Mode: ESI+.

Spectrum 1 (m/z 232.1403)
{"ms2": {"232.1403": [1000, "precursor"], "70.0658": [323, "C4H8N+"], "215.1138": [248, "C8H15N4O3+ loss of NH3"], "173.0920": [225, "C7H13N2O3+ loss of CH5N3"], "158.0924": [177, "C6H12N3O2+ loss of C2H6N2O"], "175.1189": [170, "C6H15N4O2+ loss of C2H3NO"], "116.0708": [152, "C5H10NO2+"], "172.1080": [141, "C7H14N3O2+ loss of CH4N2O"], "100.0509": [117, "C3H6N3O+"], "60.0564": 95}}
Interpretation: Ion formula C8H18N5O3+; adduct and structure open. Likely class: Carboxylic acids and derivatives. RT 11.1 min. Energy setting: 35.

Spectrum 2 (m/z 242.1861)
{"ms2": {"225.1597": [1000, "C12H21N2O2+ loss of NH3"], "242.1862": [503, "precursor"], "109.0287": [223, "C6H5O2+"], "197.1648": [192, "C11H21N2O+ loss of CH3NO"], "141.1023": [161, "C7H13N2O+"], "84.0813": [106, "C5H10N+"], "169.0970": [67, "C8H13N2O2+ loss of C4H11N"], "86.0970": [62, "C5H12N+"], "113.1076": [62, "C6H13N2+"], "226.1634": 55}}
Interpretation: Likely formula C12H23N3O2 ([M+H]+, ion C12H24N3O2+). RT 11.1 min. Energy setting: 35.
Chance of each structure for C12H23N3O2 [M+H]+: 3-(4-aminobutyl)-6-(2-methylpropyl)piperazine-2,5-dione, CC(C)CC1NC(=O)C(CCCCN)NC1=O (0.40); 3-(4-aminobutyl)-6-[(2S)-butan-2-yl]piperazine-2,5-dione, CCC(C)C1NC(=O)C(CCCCN)NC1=O (in silico) (0.10); something else (0.50)

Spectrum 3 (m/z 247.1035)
{"ms2": {"116.0708": [1000, "C5H10NO2+"], "70.0658": [946, "C4H8N+"], "132.0769": [488, "C4H10N3O2+"], "158.0924": [467, "C6H12N3O2+ loss of C2H3NO3"], "175.1189": [352, "C6H15N4O2+ loss of C2O3"], "159.0764": [341, "C6H11N2O3+ loss of C2H4N2O2"], "202.1186": 302, "144.0655": [300, "C6H10NO3+"], "115.0868": [283, "C5H11N2O+"], "133.0972": [256, "C5H13N2O2+"]}}
Interpretation: Likely formula C8H14N4O5 ([M+H]+, ion C8H15N4O5+). RT 11.1 min. Energy setting: 35.

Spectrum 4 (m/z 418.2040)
{"ms2": {"418.2043": [1000, "precursor"], "70.0658": [482, "C4H8N+"], "401.1776": [213, "C15H25N6O7+ loss of NH3"], "215.1140": [211, "C8H15N4O3+"], "203.2488": 211, "129.1024": [203, "C6H13N2O+"], "84.0813": [198, "C5H10N+"], "159.0765": [190, "C6H11N2O3+"], "304.8682": 175, "141.0659": [168, "C6H9N2O2+"]}}
Interpretation: Likely formula C15H27N7O7 ([M+H]+, ion C15H28N7O7+). Likely class: Polypeptides. RT 11.1 min. Energy setting: 35.

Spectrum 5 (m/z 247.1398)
{"ms2": {"247.1399": [1000, "precursor"], "70.0658": [532, "C4H8N+"], "116.0708": [528, "C5H10NO2+"], "132.0768": [282, "C4H10N3O2+"], "158.0923": [240, "C6H12N3O2+ loss of C3H7NO2"], "159.0764": [197, "C6H11N2O3+ loss of C3H8N2O"], "175.1189": [183, "C6H15N4O2+ loss of C3H4O2"], "144.0655": [171, "C6H10NO3+"], "115.0868": [165, "C5H11N2O+"], "202.1184": [154, "C8H16N3O3+ loss of CH3NO"]}}
Interpretation: Likely formula C9H18N4O4 ([M+H]+, ion C9H19N4O4+). RT 11.1 min. Energy setting: 35.

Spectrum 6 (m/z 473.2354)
{"ms2": {"244.1656": [1000, "C11H22N3O3+"], "70.0658": [430, "C4H8N+"], "473.2359": [342, "precursor"], "129.1023": [341, "C6H13N2O+"], "147.1128": [261, "C6H15N2O2+"], "84.0814": [191, "C5H10N+"], "226.1554": [183, "C11H20N3O2+"], "185.0557": [140, "C7H9N2O4+"], "230.0771": [133, "C8H12N3O5+"], "359.1928": [131, "C15H27N4O6+"]}}
Interpretation: Likely formula C19H32N6O8 ([M+H]+, ion C19H33N6O8+). RT 11.2 min. Energy setting: 35.
Chance of each structure for C19H32N6O8 [M+H]+: NCCCCC(NC(=O)C1CCCN1C(=O)C(CC(=O)O)NC(=O)C(N)CC(N)=O)C(=O)O (in silico) (0.13); NCCCCC(NC(=O)C1CCCN1C(=O)C(CC(N)=O)NC(=O)C(N)CC(=O)O)C(=O)O (in silico) (0.04); something else (0.83)

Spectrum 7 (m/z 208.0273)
{"ms2": {"144.0114": [1000, "C5H6NO2S+ loss of CH2O2 + H2O"], "190.1224": 803, "162.0548": 634, "144.9954": [631, "C5H5O3S+ loss of CH5NO2"], "98.0241": [465, "C4H4NO2+"], "119.0164": [463, "C4H7O2S+ loss of C2H3NO3"], "190.0170": [372, "C6H8NO4S+ loss of H2O"], "101.0061": [359, "C4H5OS+"], "163.0061": [254, "C5H7O4S+ loss of CH3NO"], "72.0815": [219, "C4H10N+"]}}
Interpretation: Likely formula C6H9NO5S ([M+H]+, ion C6H10NO5S+). RT 11.2 min. Energy setting: 35.

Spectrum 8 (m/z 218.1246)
{"ms2": {"175.1189": [1000, "C6H15N4O2+ loss of HNCO"], "218.1247": [304, "precursor"], "201.0981": [174, "C7H13N4O3+ loss of NH3"], "158.0923": [134, "C6H12N3O2+ loss of CH4N2O"], "116.0708": [132, "C5H10NO2+"], "70.0658": [108, "C4H8N+"], "60.0564": 94, "159.0765": [67, "C6H11N2O3+ loss of CH5N3"], "130.0976": [61, "C5H12N3O+ loss of C2H4N2O2"], "112.0872": [43, "C5H10N3+"]}}
Interpretation: Level 3: related to the [M+H]+ ion of Valylarginine, CC(C)C(N)C(=O)NC(CCCN=C(N)N)C(=O)O, with -C4H8 (-56.0626 Da). Formula C7H15N5O3, [M+H]+. The formula is firmer than the structure. RT 11.2 min. Energy setting: 35.

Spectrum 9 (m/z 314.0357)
{"ms2": {"268.0305": [1000, "C8H14NO5S2+ loss of CH2O2"], "176.0375": [881, "C6H10NO3S+"], "73.0290": [445, "C3H5O2+"], "250.0201": [304, "C8H12NO4S2+ loss of CH2O2 + H2O"], "314.0362": [293, "precursor"], "158.0269": [260, "C6H8NO2S+"], "120.0657": [259, "C4H10NO3+"], "222.0432": [251, "C7H12NO5S+ loss of C2H4O2S"], "130.0323": [247, "C5H8NOS+"], "194.9781": [181, "C5H7O4S2+"]}}
Interpretation: Likely formula C9H15NO7S2 ([M+H]+, ion C9H16NO7S2+). RT 11.3 min. Energy setting: 35.
Chance of each structure for C9H15NO7S2 [M+H]+: CC(O)C(NC(CSSCC(=O)O)C(=O)O)C(=O)O (in silico) (0.09); O=C(O)CSSCC(NC(CCO)C(=O)O)C(=O)O (in silico) (0.05); something else (0.86)

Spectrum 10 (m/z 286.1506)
{"ms2": {"286.1506": [1000, "precursor"], "227.1024": [752, "C10H15N2O4+ loss of CH5N3"], "181.0970": [555, "C9H13N2O2+"], "209.0920": [384, "C10H13N2O3+ loss of CH7N3O"], "269.1242": [151, "C11H17N4O4+ loss of NH3"], "208.1079": [111, "C10H14N3O2+ loss of CH6N2O2"], "226.1185": [101, "C10H16N3O3+ loss of CH4N2O"], "70.0658": [59, "C4H8N+"], "199.1077": [52, "C9H15N2O3+ loss of C2H5N3O"], "139.0501": [52, "C6H7N2O2+"]}}
Interpretation: Likely formula C11H19N5O4 ([M+H]+, ion C11H20N5O4+). Likely class: Carboxylic acids and derivatives. RT 11.3 min. Energy setting: 35.
Chance of each structure for C11H19N5O4 [M+H]+: cyclo(L-arginyl-glutamyl), N=C(N)NCCCC1NC(=O)C(CCC(=O)O)NC1=O (0.48); something else (0.52)

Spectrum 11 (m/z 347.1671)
{"ms2": {"175.1190": [1000, "C6H15N4O2+"], "347.1672": [967, "precursor"], "158.0924": [430, "C6H12N3O2+"], "70.0658": [266, "C4H8N+"], "116.0709": [195, "C5H10NO2+"], "330.1409": [192, "C12H20N5O6+ loss of NH3"], "112.0872": [163, "C5H10N3+"], "115.0868": [143, "C5H11N2O+"], "102.0553": [141, "C4H8NO2+"], "84.0449": [129, "C4H6NO+"]}}
Interpretation: Likely formula C12H22N6O6 ([M+H]+, ion C12H23N6O6+). RT 11.3 min. Energy setting: 35.

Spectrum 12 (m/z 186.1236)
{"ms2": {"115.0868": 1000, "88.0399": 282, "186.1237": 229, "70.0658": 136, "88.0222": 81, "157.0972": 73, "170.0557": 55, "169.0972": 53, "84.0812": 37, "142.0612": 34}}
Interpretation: Not annotated. RT 11.3 min. Energy setting: 35.

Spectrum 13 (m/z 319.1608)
{"ms2": {"319.1604": [1000, "precursor"], "70.0658": [532, "C4H8N+"], "204.0980": [463, "C7H14N3O4+"], "130.0500": [330, "C5H8NO3+"], "116.0710": [250, "C5H10NO2+"], "129.1024": [241, "C6H13N2O+"], "256.1289": [235, "C11H18N3O4+ loss of CH5NO2"], "302.1331": 188, "84.0813": [178, "C5H10N+"], "102.0553": [161, "C4H8NO2+"]}}
Interpretation: Ion formula C12H23N4O6+; adduct and structure open. RT 11.4 min. Energy setting: 35.

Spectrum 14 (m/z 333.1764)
{"ms2": {"129.1023": [1000, "C6H13N2O+"], "84.0813": [316, "C5H10N+"], "333.1777": [203, "precursor"], "186.1238": [159, "C8H16N3O2+"], "70.0658": [128, "C4H8N+"], "105.0703": [126, "C8H9+"], "226.1188": [91, "C10H16N3O3+"], "198.1238": [76, "C9H16N3O2+"], "147.1131": [64, "C6H15N2O2+"], "244.1311": 60}}
Interpretation: Likely formula C13H24N4O6 ([M+H]+, ion C13H25N4O6+). RT 11.4 min. Energy setting: 35.

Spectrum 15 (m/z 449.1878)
{"ms2": {"145.0971": [1000, "C6H13N2O2+"], "259.0923": [825, "C10H15N2O6+"], "173.0920": [770, "C7H13N2O3+"], "241.0816": [506, "C10H13N2O5+"], "84.0449": [353, "C4H6NO+"], "102.0553": [312, "C4H8NO2+"], "148.0602": [247, "C5H10NO4+"], "70.0658": [238, "C4H8N+"], "130.0499": [226, "C5H8NO3+"], "129.1024": [176, "C6H13N2O+"]}}
Interpretation: Likely formula C17H28N4O10 ([M+H]+, ion C17H29N4O10+). RT 11.4 min. Energy setting: 35.
Chance of each structure for C17H28N4O10 [M+H]+: CC(NC(=O)C(N)C(C)O)C(=O)NC(CCC(=O)O)C(=O)NC(CCC(=O)O)C(=O)O (in silico) (0.11); something else (0.89)

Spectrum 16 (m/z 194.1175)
{"ms2": {"72.0814": [1000, "C4H10N+"], "123.0112": 550, "194.1175": [393, "precursor"], "135.0441": [209, "C8H7O2+ loss of C3H9N"], "176.9615": 144, "148.0390": 98, "147.0804": [71, "C10H11O+ loss of CH5NO"], "163.0389": 71, "71.0736": 60, "70.0657": [43, "C4H8N+"]}}
Interpretation: Ion formula C11H16NO2+; adduct and structure open. RT 11.4 min. Energy setting: 35.

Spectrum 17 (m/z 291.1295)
{"ms2": {"291.1300": [1000, "precursor"], "70.0658": [868, "C4H8N+"], "116.0708": [685, "C5H10NO2+"], "176.0666": [302, "C5H10N3O4+"], "158.0925": [262, "C6H12N3O2+"], "159.0765": [239, "C6H11N2O3+"], "88.0399": [237, "C3H6NO2+"], "115.0869": [223, "C5H11N2O+"], "246.1086": [189, "C9H16N3O5+ loss of CH3NO"], "133.0972": [186, "C5H13N2O2+"]}}
Interpretation: Best structure, with high confidence: Argininosuccinic acid, N=C(NCCCC(N)C(=O)O)NC(CC(=O)O)C(=O)O (C10H18N4O6, [M+H]+). RT 11.5 min. Energy setting: 35.
Chance of each structure for C10H18N4O6 [M+H]+: Argininosuccinic acid, N=C(NCCCC(N)C(=O)O)NC(CC(=O)O)C(=O)O (0.98); something else (0.02)

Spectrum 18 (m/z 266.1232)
{"ms2": {"248.1131": [1000, "C10H18NO6+ loss of H2O"], "84.0813": [436, "C5H10N+"], "133.0590": 299, "98.9845": 296, "230.1023": [242, "C10H16NO5+ loss of 2 H2O"], "116.0708": [222, "C5H10NO2+"], "70.0658": [197, "C4H8N+"], "98.0605": [182, "C5H8NO+"], "182.0810": [146, "C9H12NO3+ loss of CH8O4"], "84.0449": [145, "C4H6NO+"]}}
Interpretation: Likely formula C10H19NO7 ([M+H]+, ion C10H20NO7+). RT 11.5 min. Energy setting: 35.
Chance of each structure for C10H19NO7 [M+H]+: 1-[(3-carboxypropyl)amino]-1-deoxy-fructofuranose, O=C(O)CCCNCC1(O)OC(CO)C(O)C1O (0.14); O=CC(NCCCC(=O)O)C(O)C(O)C(O)CO (in silico) (0.06); O=C(O)CCCNCC(=O)C(O)C(O)C(O)CO (0.06); something else (0.74)

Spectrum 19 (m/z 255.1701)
{"ms2": {"255.1702": [1000, "precursor"], "165.1387": [262, "C10H17N2+ loss of C3H6O3"], "185.0920": [93, "C8H13N2O3+ loss of C5H10"], "149.0710": 73, "236.9280": 71, "109.0763": [67, "C6H9N2+"], "167.0819": [48, "C8H11N2O2+ loss of C5H12O"], "95.0607": [33, "C5H7N2+"], "84.0812": [28, "C5H10N+"], "126.0551": [21, "C6H8NO2+"]}}
Interpretation: Best ion formula, uncertain: C13H23N2O3+. RT 11.5 min. Energy setting: 35.

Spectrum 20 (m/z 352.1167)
{"ms2": {"134.0271": [1000, "C4H8NO2S+"], "223.0747": [341, "C7H15N2O4S+"], "88.0221": [213, "C3H6NS+"], "304.8707": 162, "70.0660": [138, "C4H8N+"], "84.0816": [132, "C5H10N+"], "84.0452": [127, "C4H6NO+"], "130.0504": [116, "C5H8NO3+"], "129.1028": [114, "C6H13N2O+"], "202.9652": 103}}
Interpretation: Likely formula C12H21N3O7S ([M+H]+, ion C12H22N3O7S+). Likely class: Carboxylic acids and derivatives. RT 11.5 min. Energy setting: 35.
Chance of each structure for C12H21N3O7S [M+H]+: NC(CCC(=O)NC(CCSCC(N)C(=O)O)C(=O)O)C(=O)O (in silico) (0.14); NC(CCSCC(NC(=O)CCC(N)C(=O)O)C(=O)O)C(=O)O (in silico) (0.05); something else (0.81)

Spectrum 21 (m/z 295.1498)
{"ms2": {"70.0658": [1000, "C4H8N+"], "116.0708": [984, "C5H10NO2+"], "84.0814": [717, "C5H10N+"], "259.1285": [591, "C11H19N2O5+ loss of 2 H2O"], "242.1018": 536, "260.1127": [432, "C11H18NO6+ loss of H2O + NH3"], "277.1397": [431, "C11H21N2O6+ loss of H2O"], "295.1498": [361, "precursor"], "198.1126": [352, "C10H16NO3+ loss of CH7NO4"], "202.2579": 334}}
Interpretation: Likely formula C11H22N2O7 ([M+H]+, ion C11H23N2O7+). RT 11.6 min. Energy setting: 35.
Chance of each structure for C11H22N2O7 [M+H]+: NCCCC(NCC(=O)C(O)C(O)C(O)CO)C(=O)O (0.12); NC(CCCNCC(=O)C(O)C(O)C(O)CO)C(=O)O (in silico) (0.08); something else (0.80)

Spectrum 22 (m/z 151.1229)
{"ms2": {"151.1231": [1000, "precursor"], "81.0453": [386, "C4H5N2+ loss of C5H10"], "71.0862": [136, "C5H11+ loss of C4H4N2"], "89.0604": 59, "104.0531": 55, "70.0656": [45, "C4H8N+ loss of C5H7N"], "56.0502": [42, "C3H6N+ loss of C6H9N"], "52.0835": 27, "66.8832": 25, "70.1011": 25}}
Interpretation: Ion formula C9H15N2+; adduct and structure open. RT 11.6 min. Energy setting: 35.

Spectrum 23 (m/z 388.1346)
{"ms2": {"84.0450": [1000, "C4H6NO+"], "148.0604": [905, "C5H10NO4+"], "102.0554": [544, "C4H8NO2+"], "130.0500": [491, "C5H8NO3+"], "241.0819": [392, "C10H13N2O5+"], "195.0767": [270, "C9H11N2O3+"], "213.0872": [262, "C9H13N2O4+"], "167.0815": [185, "C8H11N2O2+"], "70.0658": [158, "C4H8N+"], "84.0813": [156, "C5H10N+"]}}
Interpretation: Likely formula C15H21N3O9 ([M+H]+, ion C15H22N3O9+). RT 11.6 min. Energy setting: 35.
Chance of each structure: O=C(O)CCC(NC(=O)C(CCC(=O)O)NC(=O)C1CCC(=O)N1)C(=O)O as [M+H]+ (in silico) (0.15); H-Glu-Glu-Glu-OH, NC(CCC(=O)O)C(=O)NC(CCC(=O)O)C(=O)NC(CCC(=O)O)C(=O)O as [M+H-H2O]+ (0.11); something else (0.74)

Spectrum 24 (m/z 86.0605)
{"ms2": {"69.0342": [1000, "C4H5O+ loss of NH3"], "86.0606": [588, "precursor"], "68.0501": [64, "C4H6N+ loss of H2O"]}}
Interpretation: Ion formula C4H8NO+; adduct and structure open. RT 11.6 min. Energy setting: 35.

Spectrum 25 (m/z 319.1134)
{"ms2": {"130.0500": [1000, "C5H8NO3+"], "84.0449": [323, "C4H6NO+"], "148.0604": [291, "C5H10NO4+"], "102.0553": [281, "C4H8NO2+"], "214.0713": [197, "C9H12NO5+"], "129.1022": [169, "C6H13N2O+"], "168.0656": [167, "C8H10NO3+"], "84.0813": [138, "C5H10N+"], "70.0658": [119, "C4H8N+"], "172.0603": [101, "C7H10NO4+"]}}
Interpretation: Likely formula C12H18N2O8 ([M+H]+, ion C12H19N2O8+). RT 11.6 min. Energy setting: 35.

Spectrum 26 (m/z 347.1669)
{"ms2": {"173.0921": [1000, "C7H13N2O3+"], "102.0553": [645, "C4H8NO2+"], "347.1669": [570, "precursor"], "232.1404": [548, "C8H18N5O3+"], "148.0604": [533, "C5H10NO4+"], "155.0814": [440, "C7H11N2O2+"], "175.1190": [357, "C6H15N4O2+"], "201.0870": [357, "C8H13N2O4+"], "84.0450": [330, "C4H6NO+"], "130.0500": [282, "C5H8NO3+"]}}
Interpretation: Likely formula C12H22N6O6 ([M+H]+, ion C12H23N6O6+). RT 11.7 min. Energy setting: 35.
Chance of each structure for C12H22N6O6 [M+H]+: Asp-Gly-Arg, NC(N)=NCCCC(NC(=O)CNC(=O)C(N)CC(=O)O)C(=O)O (0.14); something else (0.86)

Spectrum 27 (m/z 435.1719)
{"ms2": {"131.0816": [1000, "C5H11N2O2+"], "259.0923": [757, "C10H15N2O6+"], "159.0764": [643, "C6H11N2O3+"], "241.0815": [450, "C10H13N2O5+"], "84.0449": [432, "C4H6NO+"], "102.0553": [418, "C4H8NO2+"], "130.0499": [297, "C5H8NO3+"], "148.0603": [281, "C5H10NO4+"], "70.0658": [206, "C4H8N+"], "84.0813": [151, "C5H10N+"]}}
Interpretation: Likely formula C16H26N4O10 ([M+H]+, ion C16H27N4O10+). RT 11.7 min. Energy setting: 35.
Chance of each structure for C16H26N4O10 [M+H]+: CC(NC(=O)C(N)CO)C(=O)NC(CCC(=O)O)C(=O)NC(CCC(=O)O)C(=O)O (in silico) (0.13); something else (0.87)

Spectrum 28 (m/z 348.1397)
{"ms2": {"173.0921": [1000, "C7H13N2O3+"], "102.0553": [625, "C4H8NO2+"], "148.0604": [415, "C5H10NO4+"], "201.0870": [393, "C8H13N2O4+"], "155.0815": [331, "C7H11N2O2+"], "84.0449": [222, "C4H6NO+"], "130.0500": [198, "C5H8NO3+"], "259.0924": [192, "C10H15N2O6+ loss of C3H7NO2"], "175.1190": 146, "241.0818": [116, "C10H13N2O5+"]}}
Interpretation: Likely formula C13H21N3O8 ([M+H]+, ion C13H22N3O8+). RT 11.7 min. Energy setting: 35.
Chance of each structure for C13H21N3O8 [M+H]+: Ala-Glu-Glu, CC(N)C(=O)NC(CCC(=O)O)C(=O)NC(CCC(=O)O)C(=O)O (0.07); Glu-Ala-Glu, CC(NC(=O)C(N)CCC(=O)O)C(=O)NC(CCC(=O)O)C(=O)O (0.05); something else (0.88)

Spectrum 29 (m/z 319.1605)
{"ms2": {"130.0500": [1000, "C5H8NO3+"], "319.1625": [648, "precursor"], "84.0450": [370, "C4H6NO+"], "84.0813": [292, "C5H10N+"], "102.0553": [291, "C4H8NO2+"], "70.0658": [280, "C4H8N+"], "148.0605": [274, "C5H10NO4+"], "129.1023": [261, "C6H13N2O+"], "204.1342": [257, "C8H18N3O3+"], "214.0716": [200, "C9H12NO5+"]}}
Interpretation: Likely formula C12H22N4O6 ([M+H]+, ion C12H23N4O6+). RT 11.7 min. Energy setting: 35.
Chance of each structure for C12H22N4O6 [M+H]+: aspartylglycyllysine, NCCCCC(NC(=O)CNC(=O)C(N)CC(=O)O)C(=O)O (0.24); something else (0.76)

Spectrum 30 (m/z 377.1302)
{"ms2": {"133.0608": [1000, "C4H9N2O3+"], "217.0823": [747, "C8H13N2O5+"], "102.0555": [476, "C4H8NO2+"], "304.8674": 365, "84.0450": [340, "C4H6NO+"], "202.2464": 337, "130.0501": [334, "C5H8NO3+"], "84.0813": [305, "C5H10N+"], "245.0769": [302, "C9H13N2O6+"], "129.1025": [279, "C6H13N2O+"]}}
Interpretation: Likely formula C13H20N4O9 ([M+H]+, ion C13H21N4O9+). RT 11.8 min. Energy setting: 35.
Chance of each structure for C13H20N4O9 [M+H]+: Asp-Glu-Asn, NC(=O)CC(NC(=O)C(CCC(=O)O)NC(=O)C(N)CC(=O)O)C(=O)O (0.46); Glu-Asp-Asn, NC(=O)CC(NC(=O)C(CC(=O)O)NC(=O)C(N)CCC(=O)O)C(=O)O (0.03); something else (0.51)

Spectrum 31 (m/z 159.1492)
{"ms2": {"86.0970": [1000, "C5H12N+ loss of C3H7NO"], "142.1227": [671, "C8H16NO+ loss of NH3"], "159.1492": [642, "precursor"], "70.0658": 147, "86.0606": [147, "C4H8NO+ loss of C4H11N"], "113.0712": 104, "114.0373": 72, "103.1233": [68, "C5H15N2+ loss of C3H4O"], "114.0550": 55, "74.0607": [40, "C3H8NO+ loss of C5H11N"]}}
Interpretation: C8H18N2O, seen as [M+H]+. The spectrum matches C3:0 Cadaverine, C(CN)CCCNC(=O)CC (MSI level 2). RT 11.8 min. Energy setting: 35.

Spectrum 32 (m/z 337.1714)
{"ms2": {"337.1715": [1000, "precursor"], "70.0658": [447, "C4H8N+"], "175.1190": [290, "C6H15N4O2+"], "112.0872": [198, "C5H10N3+"], "257.1607": [182, "C11H21N4O3+ loss of CH4O4"], "114.1029": [171, "C5H12N3+"], "173.1397": [130, "C7H17N4O+"], "242.1023": [124, "C11H16NO5+ loss of CH9N3O2"], "97.1016": [123, "C7H13+"], "83.0861": [122, "C6H11+"]}}
Interpretation: Likely formula C12H24N4O7 ([M+H]+, ion C12H25N4O7+). RT 11.9 min. Energy setting: 35.
Chance of each structure for C12H24N4O7 [M+H]+: N2-Fructopyranosylarginine, N=C(N)NCCCC(NCC1(O)OCC(O)C(O)C1O)C(=O)O (0.22); NC(N)=NCCCC(NCC(=O)C(O)C(O)C(O)CO)C(=O)O (0.09); NC(N)=NCCCC(NC1C(O)OC(CO)C(O)C1O)C(=O)O (0.05); something else (0.64)

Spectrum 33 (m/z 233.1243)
{"ms2": {"233.1242": [1000, "precursor"], "128.0707": [707, "C6H10NO2+"], "60.0564": 222, "130.0975": [221, "C5H12N3O+"], "174.0760": [220, "C7H12NO4+ loss of CH5N3"], "216.0977": [173, "C8H14N3O4+ loss of NH3"], "70.0658": [115, "C4H8N+"], "84.0812": [73, "C5H10N+"], "116.0708": [60, "C5H10NO2+"], "158.0924": [57, "C6H12N3O2+ loss of C2H5NO2"]}}
Interpretation: Likely formula C8H16N4O4 ([M+H]+, ion C8H17N4O4+). Likely class: Carboxylic acids and derivatives. RT 11.9 min. Energy setting: 35.
Chance of each structure for C8H16N4O4 [M+H]+: 5-carbamimidamido-2-(carboxymethylamino)pentanoic acid, N=C(N)NCCCC(NCC(=O)O)C(=O)O (0.24); something else (0.76)

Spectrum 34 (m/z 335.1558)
{"ms2": {"335.1559": [1000, "precursor"], "128.0707": [403, "C6H10NO2+"], "175.1190": [250, "C6H15N4O2+"], "70.0658": [239, "C4H8N+"], "130.0976": [225, "C5H12N3O+"], "60.0564": 182, "230.1024": [179, "C10H16NO5+"], "84.0813": [132, "C5H10N+"], "158.0924": [126, "C6H12N3O2+"], "216.0971": 122}}
Interpretation: Likely formula C12H22N4O7 ([M+H]+, ion C12H23N4O7+). RT 11.9 min. Energy setting: 35.

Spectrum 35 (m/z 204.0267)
{"ms2": {"140.9947": [1000, "C2H6O5P+ loss of CH5NO2"], "98.9846": [856, "H4O4P+"], "187.0002": [495, "C3H8O7P+ loss of NH3"], "149.0234": 339, "84.0814": 310, "142.0864": 283, "130.0865": 191, "188.0920": 113, "116.0710": 98, "144.0655": 71}}
Interpretation: Ion formula C3H11NO7P+; adduct and structure open. This ion alone may not settle the call. RT 11.9 min. Energy setting: 35.

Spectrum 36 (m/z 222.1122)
{"ms2": {"222.1124": [1000, "precursor"], "119.0494": [401, "C8H7O+"], "178.1224": [300, "C11H16NO+ loss of CO2"], "163.0387": [269, "C9H7O3+ loss of C3H9N"], "134.0272": 238, "58.0659": [220, "C3H8N+"], "135.0441": [187, "C8H7O2+ loss of C4H9NO"], "149.0234": [161, "C8H5O3+ loss of C4H11N"], "91.0547": [123, "C7H7+"], "88.0220": 113}}
Interpretation: Ion formula C12H16NO3+; adduct and structure open. RT 12.0 min. Energy setting: 35.

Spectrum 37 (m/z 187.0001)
{"ms2": {"98.9846": [1000, "H4O4P+ loss of C3H4O3"], "140.9947": [925, "C2H6O5P+ loss of CH2O2"], "70.0659": 66, "88.0220": 60, "187.0004": [36, "precursor"]}}
Interpretation: Ion formula C3H8O7P+; adduct and structure open. RT 12.0 min. Energy setting: 35.

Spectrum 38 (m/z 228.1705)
{"ms2": {"211.1441": [1000, "C11H19N2O2+ loss of NH3"], "228.1707": [555, "precursor"], "127.0868": [257, "C6H11N2O+"], "183.1492": [209, "C10H19N2O+ loss of CH3NO"], "84.0814": [106, "C5H10N+"], "72.0814": [68, "C4H10N+"], "212.1476": 54, "112.0760": [45, "C6H10NO+"], "99.0921": [45, "C5H11N2+"], "138.1277": 35}}
Interpretation: Likely formula C11H21N3O2 ([M+H]+, ion C11H22N3O2+). RT 12.0 min. Energy setting: 35.
Chance of each structure for C11H21N3O2 [M+H]+: 3-(4-aminobutyl)-6-propan-2-ylpiperazine-2,5-dione, CC(C)C1NC(=O)C(CCCCN)NC1=O (in silico) (0.18); something else (0.82)

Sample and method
Organism: Bacteroides fragilis
Acquired on: Thermo Q-Exactive HF
Run details: method: HILIC-HRMS; time: 24 h; treatment: 13C-labelled inulin tracer; strain: ATCC 25285; material: microbial cells
Project: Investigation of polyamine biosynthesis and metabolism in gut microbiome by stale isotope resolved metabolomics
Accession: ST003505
